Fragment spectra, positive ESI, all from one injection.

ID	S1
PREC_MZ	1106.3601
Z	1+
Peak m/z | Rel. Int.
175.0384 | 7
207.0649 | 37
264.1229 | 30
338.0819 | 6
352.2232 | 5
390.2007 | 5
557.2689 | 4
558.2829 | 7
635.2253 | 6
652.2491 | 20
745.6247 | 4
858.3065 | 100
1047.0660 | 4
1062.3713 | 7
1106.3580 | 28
Unknown. Retention time: 4.9 min.

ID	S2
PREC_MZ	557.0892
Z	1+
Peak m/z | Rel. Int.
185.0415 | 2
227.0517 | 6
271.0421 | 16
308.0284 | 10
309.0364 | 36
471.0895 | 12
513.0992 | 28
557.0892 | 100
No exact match. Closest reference: Quercetin 3-O-malonylglucoside, O=C(O)CC(=O)OCC1OC(Oc2c(-c3ccc(O)c(O)c3)oc3cc(O)cc(O)c3c2=O)C(O)C(O)C1O ([M+Na]+ 573.0851), shifted by -15.9949 (-O). So [M+Na]+ of C24H22O14. The formula is firmer than the structure. Retention time: 5.0 min.
Peak assignments: 557.0892: precursor; 513.0992: C23H22NaO12+ (loss of CO2); 471.0895: C21H20NaO11+ (loss of C3H2O3); 309.0364: C15H10NaO6+; 308.0284: C15H9NaO6+•; 271.0421: C9H12NaO8+; 227.0517: C8H12NaO6+; 185.0415: C6H10NaO5+

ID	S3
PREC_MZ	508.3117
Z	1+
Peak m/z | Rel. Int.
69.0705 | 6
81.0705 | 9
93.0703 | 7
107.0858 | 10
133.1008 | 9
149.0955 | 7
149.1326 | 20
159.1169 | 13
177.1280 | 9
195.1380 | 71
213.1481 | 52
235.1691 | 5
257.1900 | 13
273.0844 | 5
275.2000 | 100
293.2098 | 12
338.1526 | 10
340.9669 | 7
Ion C24H46NO10+, likely [M+NH4]+ of C24H42O10; structure open. Retention time: 5.4 min.
Peak assignments: 275.2000: C18H27O2+; 257.1900: C18H25O+; 235.1691: C15H23O2+; 213.1481: C12H21O3+; 195.1380: C12H19O2+; 177.1280: C12H17O+; 159.1169: C12H15+; 149.1326: C11H17+; 149.0955: C10H13O+; 133.1008: C10H13+; 107.0858: C8H11+; 93.0703: C7H9+; 81.0705: C6H9+; 69.0705: C5H9+

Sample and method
Organism or sample type: Tradescantia pallida
Mass spectrometer: Orbitrap Fusion
Material: flower
Setting: botanical garden, adult live plants
Data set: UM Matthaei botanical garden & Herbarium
